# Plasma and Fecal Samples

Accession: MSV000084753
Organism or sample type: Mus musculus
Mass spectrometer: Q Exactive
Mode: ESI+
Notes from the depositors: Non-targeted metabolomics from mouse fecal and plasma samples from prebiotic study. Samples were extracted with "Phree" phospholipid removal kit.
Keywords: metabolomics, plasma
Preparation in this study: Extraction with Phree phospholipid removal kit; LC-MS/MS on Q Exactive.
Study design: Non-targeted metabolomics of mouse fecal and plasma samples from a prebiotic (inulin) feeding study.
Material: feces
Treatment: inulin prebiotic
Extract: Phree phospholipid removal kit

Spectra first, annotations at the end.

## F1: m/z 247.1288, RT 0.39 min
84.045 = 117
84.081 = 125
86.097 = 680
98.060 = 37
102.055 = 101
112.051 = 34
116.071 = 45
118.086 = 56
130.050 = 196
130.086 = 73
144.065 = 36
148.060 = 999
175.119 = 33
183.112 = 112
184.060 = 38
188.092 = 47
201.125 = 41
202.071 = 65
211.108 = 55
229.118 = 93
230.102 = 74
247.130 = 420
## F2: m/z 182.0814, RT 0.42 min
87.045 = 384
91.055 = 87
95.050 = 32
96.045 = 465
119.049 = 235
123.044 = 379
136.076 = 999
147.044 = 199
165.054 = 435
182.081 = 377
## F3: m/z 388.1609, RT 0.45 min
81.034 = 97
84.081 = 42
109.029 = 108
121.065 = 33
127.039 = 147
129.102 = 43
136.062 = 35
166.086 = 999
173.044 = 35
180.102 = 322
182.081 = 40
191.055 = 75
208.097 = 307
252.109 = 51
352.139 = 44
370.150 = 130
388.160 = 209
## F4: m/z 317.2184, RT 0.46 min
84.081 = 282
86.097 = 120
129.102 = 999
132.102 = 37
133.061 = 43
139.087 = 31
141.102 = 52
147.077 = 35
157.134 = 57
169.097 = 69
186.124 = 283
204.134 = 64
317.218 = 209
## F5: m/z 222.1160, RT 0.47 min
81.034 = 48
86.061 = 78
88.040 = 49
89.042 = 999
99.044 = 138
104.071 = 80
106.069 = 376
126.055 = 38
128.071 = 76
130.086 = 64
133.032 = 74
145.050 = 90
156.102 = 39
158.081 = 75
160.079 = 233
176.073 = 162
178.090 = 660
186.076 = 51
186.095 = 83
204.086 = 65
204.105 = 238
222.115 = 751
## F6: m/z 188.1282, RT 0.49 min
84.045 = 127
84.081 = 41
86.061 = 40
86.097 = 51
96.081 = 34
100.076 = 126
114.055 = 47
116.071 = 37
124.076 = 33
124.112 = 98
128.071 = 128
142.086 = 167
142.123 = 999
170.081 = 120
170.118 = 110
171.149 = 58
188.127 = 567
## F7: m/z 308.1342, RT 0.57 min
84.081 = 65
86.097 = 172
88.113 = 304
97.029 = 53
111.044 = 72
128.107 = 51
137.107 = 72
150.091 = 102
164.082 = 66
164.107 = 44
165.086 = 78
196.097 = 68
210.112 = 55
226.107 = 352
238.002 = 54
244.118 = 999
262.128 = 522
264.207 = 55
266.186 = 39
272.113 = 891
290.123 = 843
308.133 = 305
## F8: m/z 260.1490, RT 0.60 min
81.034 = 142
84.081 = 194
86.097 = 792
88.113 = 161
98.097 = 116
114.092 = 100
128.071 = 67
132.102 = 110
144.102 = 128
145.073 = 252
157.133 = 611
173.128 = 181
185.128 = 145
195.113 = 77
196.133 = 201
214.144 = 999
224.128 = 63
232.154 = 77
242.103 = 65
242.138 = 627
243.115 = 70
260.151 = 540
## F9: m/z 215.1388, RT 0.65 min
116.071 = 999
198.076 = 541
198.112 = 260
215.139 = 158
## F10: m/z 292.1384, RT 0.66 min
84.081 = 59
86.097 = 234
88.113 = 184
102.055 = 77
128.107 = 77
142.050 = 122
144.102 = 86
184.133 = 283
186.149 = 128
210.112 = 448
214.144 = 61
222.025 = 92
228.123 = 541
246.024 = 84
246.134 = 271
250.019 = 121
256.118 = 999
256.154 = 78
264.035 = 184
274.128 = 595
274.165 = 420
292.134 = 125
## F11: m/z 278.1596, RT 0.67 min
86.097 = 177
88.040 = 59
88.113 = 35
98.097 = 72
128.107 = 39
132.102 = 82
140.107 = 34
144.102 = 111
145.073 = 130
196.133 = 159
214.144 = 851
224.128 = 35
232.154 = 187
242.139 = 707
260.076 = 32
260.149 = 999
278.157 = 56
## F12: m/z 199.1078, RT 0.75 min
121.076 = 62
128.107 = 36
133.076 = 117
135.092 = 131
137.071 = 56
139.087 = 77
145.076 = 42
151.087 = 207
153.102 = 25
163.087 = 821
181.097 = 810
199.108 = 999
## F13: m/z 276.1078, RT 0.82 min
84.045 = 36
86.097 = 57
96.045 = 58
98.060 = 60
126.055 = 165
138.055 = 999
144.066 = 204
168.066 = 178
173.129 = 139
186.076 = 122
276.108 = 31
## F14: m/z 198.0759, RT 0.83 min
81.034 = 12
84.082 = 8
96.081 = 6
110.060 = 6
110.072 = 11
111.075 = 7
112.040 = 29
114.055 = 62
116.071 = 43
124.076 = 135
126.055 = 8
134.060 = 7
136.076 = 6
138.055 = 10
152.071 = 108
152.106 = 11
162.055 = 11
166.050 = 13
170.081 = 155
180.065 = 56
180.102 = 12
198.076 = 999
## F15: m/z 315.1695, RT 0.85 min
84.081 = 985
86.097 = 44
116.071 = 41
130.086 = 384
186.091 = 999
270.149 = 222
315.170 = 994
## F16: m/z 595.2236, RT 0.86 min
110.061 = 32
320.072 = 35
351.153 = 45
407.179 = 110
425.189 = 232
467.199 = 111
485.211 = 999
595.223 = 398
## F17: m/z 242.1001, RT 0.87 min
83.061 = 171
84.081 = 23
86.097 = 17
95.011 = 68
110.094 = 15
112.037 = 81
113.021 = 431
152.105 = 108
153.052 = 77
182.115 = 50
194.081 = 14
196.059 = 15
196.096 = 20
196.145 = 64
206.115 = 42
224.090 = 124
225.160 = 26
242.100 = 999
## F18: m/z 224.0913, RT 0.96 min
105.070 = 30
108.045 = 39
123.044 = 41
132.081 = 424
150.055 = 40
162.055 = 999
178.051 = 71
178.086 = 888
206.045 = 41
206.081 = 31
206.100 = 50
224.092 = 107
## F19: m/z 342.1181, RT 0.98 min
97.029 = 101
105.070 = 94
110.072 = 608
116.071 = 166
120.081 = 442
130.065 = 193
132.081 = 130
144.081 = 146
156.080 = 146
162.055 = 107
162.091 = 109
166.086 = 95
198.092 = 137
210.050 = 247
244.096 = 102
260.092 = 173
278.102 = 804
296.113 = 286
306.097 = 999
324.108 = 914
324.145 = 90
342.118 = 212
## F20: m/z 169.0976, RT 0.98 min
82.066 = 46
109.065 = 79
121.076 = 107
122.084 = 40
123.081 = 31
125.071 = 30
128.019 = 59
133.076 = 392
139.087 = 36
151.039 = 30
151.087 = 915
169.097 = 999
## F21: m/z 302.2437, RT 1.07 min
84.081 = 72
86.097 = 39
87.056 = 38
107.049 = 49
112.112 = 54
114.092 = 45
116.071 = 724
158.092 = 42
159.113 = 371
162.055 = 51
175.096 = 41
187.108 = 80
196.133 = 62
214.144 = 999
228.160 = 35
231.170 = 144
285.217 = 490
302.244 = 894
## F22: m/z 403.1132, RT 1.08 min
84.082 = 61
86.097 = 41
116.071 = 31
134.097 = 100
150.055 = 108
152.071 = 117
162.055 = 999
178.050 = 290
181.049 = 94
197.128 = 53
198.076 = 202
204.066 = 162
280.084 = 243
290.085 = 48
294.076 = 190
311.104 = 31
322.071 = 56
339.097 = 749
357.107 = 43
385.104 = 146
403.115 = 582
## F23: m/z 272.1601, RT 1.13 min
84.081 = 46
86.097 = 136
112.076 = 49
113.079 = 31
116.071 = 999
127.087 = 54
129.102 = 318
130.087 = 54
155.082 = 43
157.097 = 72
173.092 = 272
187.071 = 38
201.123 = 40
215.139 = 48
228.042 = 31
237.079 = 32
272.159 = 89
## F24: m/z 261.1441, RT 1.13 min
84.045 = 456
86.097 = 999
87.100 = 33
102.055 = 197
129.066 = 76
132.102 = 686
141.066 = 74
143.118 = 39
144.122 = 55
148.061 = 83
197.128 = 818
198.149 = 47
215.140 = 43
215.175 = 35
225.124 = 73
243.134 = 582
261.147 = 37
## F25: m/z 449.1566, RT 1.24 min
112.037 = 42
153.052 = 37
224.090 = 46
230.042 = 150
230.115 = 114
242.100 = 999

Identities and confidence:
F1 (247.1288): Likely formula C10H18N2O5 ([M+H]+, ion C10H19N2O5+). Likely class: Carboxylic acids and derivatives.
F2 (182.0814): Ion formula C9H12NO3+; adduct and structure open. Likely class: Carboxylic acids and derivatives.
F3 (388.1609): Fragments: 208.097 C11H14NO3+, 180.102 C10H14NO2+, 166.086 C9H12NO2+. Ion formula C17H26NO9+; adduct and structure open.
F4 (317.2184): Assigned ions: 186.124 C8H16N3O2+, 129.102 C6H13N2O+, 84.081 C5H10N+. Likely formula C14H28N4O4 ([M+H]+, ion C14H29N4O4+). Likely class: Polypeptides.
Ranked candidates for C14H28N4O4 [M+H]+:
- Gly-Lys-Leu, CC(C)CC(NC(=O)C(CCCCN)NC(=O)CN)C(=O)O (0.06)
- Gly-Lys-Ile, CCC(C)C(NC(=O)C(CCCCN)NC(=O)CN)C(=O)O (0.04)
- not listed (0.90)
F5 (222.1160): Likely formula C9H19NO3S ([M+H]+, ion C9H20NO3S+).
F6 (188.1282): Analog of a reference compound (CCC=CC(=O)NC(C(=O)O)C(C)C); mass difference -12.0000, -C. 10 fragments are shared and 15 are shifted. That gives C9H17NO3 ([M+H]+). Treat the relationship as a lead only.
F7 (308.1342): Fragment formulas: 290.123 C12H20NO7+, 272.113 C12H18NO6+, 262.128 C11H20NO6+, 244.118 C11H18NO5+, 226.107 C11H16NO4+, 88.113 C5H14N+. Likely formula C12H21NO8 ([M+H]+, ion C12H22NO8+). Likely class: Carboxylic acids and derivatives.
Ranked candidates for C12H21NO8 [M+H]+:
- CC(C)CC(NC(=O)C1OC(O)C(O)C(O)C1O)C(=O)O (in silico) (0.10)
- not listed (0.90)
F8 (260.1490): Ion formula C12H22NO5+; adduct and structure open. Likely class: Carboxylic acids and derivatives.
F9 (215.1388): Likely formula C10H18N2O3 ([M+H]+, ion C10H19N2O3+). Likely class: Carboxylic acids and derivatives.
F10 (292.1384): Likely formula C12H21NO7 ([M+H]+, ion C12H22NO7+). Likely class: Carboxylic acids and derivatives.
F11 (278.1596): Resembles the [M+H]+ spectrum of a known compound (CC(C)CC(NC(C=O)C(O)C(O)C(O)CO)C(=O)O, m/z 294.1547); the precursor differs by -O. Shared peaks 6, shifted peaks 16. Formula C12H23NO6, [M+H]+. Likely change: one oxygen fewer (a deoxy form). The scaffold is a hypothesis.
F12 (199.1078): Likely formula C9H14N2O3 ([M+H]+, ion C9H15N2O3+). Likely class: Diazines.
Ranked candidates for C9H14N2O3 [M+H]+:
- 2-Methyl-3-(2',3',4'-trihydroxybutyl)pyrazine, Cc1nccnc1CC(O)C(O)CO (0.26)
- 4-(6-methylpyrazin-2-yl)butane-1,2,3-triol, Cc1cncc(CC(O)C(O)CO)n1 (0.22)
- not listed (0.52)
F13 (276.1078): Ion formula C11H18NO7+; adduct and structure open. Likely class: Organooxygen compounds.
F14 (198.0759): Ion formula C9H12NO4+; adduct and structure open.
Ranked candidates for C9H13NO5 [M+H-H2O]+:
- Succinyl-L-proline, O=C(O)CCC(=O)N1CCCC1C(=O)O (0.19)
- not listed (0.81)
F15 (315.1695): Fragment formulas: 186.091 C12H12NO+, 84.081 C5H10N+. Ion formula C18H23N2O3+; adduct and structure open.
F16 (595.2236): Level 4: C32H32F2N2O7 | [M+H]+.
F17 (242.1001): Likely formula C9H17NO5 ([M+Na]+, ion C9H17NNaO5+).
Ranked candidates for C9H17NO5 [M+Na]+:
- pantothenic acid, CC(C)(CO)C(O)C(=O)NCCC(=O)O (0.24)
- not listed (0.76)
F18 (224.0913): Likely formula C11H13NO4 ([M+H]+, ion C11H14NO4+). Likely class: Carboxylic acids and derivatives.
Ranked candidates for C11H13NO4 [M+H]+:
- 2-(carboxymethylamino)-3-phenylpropanoic acid, O=C(O)CNC(Cc1ccccc1)C(=O)O (0.18)
- not listed (0.82)
F19 (342.1181): Likely formula C15H19NO8 ([M+H]+, ion C15H20NO8+). Likely class: Carboxylic acids and derivatives.
Ranked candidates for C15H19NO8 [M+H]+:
- O=C(O)C(Cc1ccccc1)NC(=O)C1OC(O)C(O)C(O)C1O (in silico) (0.11)
- O=CC(O)C(O)C(O)C(O)C(=O)NC(Cc1ccccc1)C(=O)O (in silico) (0.05)
- not listed (0.84)
F20 (169.0976): Likely formula C8H12N2O2 ([M+H]+, ion C8H13N2O2+).
Ranked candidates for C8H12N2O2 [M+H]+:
- 2-[5-(2-hydroxyethyl)pyrazin-2-yl]ethanol, OCCc1cnc(CCO)cn1 (0.34)
- 2-[3-(2-hydroxyethyl)pyrazin-2-yl]ethanol, OCCc1nccnc1CCO (0.25)
- not listed (0.41)
F21 (302.2437): Likely formula C15H31N3O3 ([M+H]+, ion C15H32N3O3+).
Ranked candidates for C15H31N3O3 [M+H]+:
- NCCCCNCCCNC(=O)CCCCCCC(=O)O (in silico) (0.07)
- NCCCNCCCCNC(=O)CCCCCCC(=O)O (in silico) (0.05)
- not listed (0.88)
F22 (403.1132): Likely formula C19H18N2O8 ([M+H]+, ion C19H19N2O8+). Likely class: Carboxylic acids and derivatives.
F23 (272.1601): Ion formula probably C12H22N3O4+.
F24 (261.1441): Likely formula C11H20N2O5 ([M+H]+, ion C11H21N2O5+). Likely class: Carboxylic acids and derivatives.
Ranked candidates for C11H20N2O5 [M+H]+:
- Glu-Leu, CC(C)CC(NC(=O)C(N)CCC(=O)O)C(=O)O (0.19)
- glutamylisoleucine, CCC(C)C(NC(=O)C(N)CCC(=O)O)C(=O)O (0.10)
- not listed (0.71)
F25 (449.1566): No annotation.
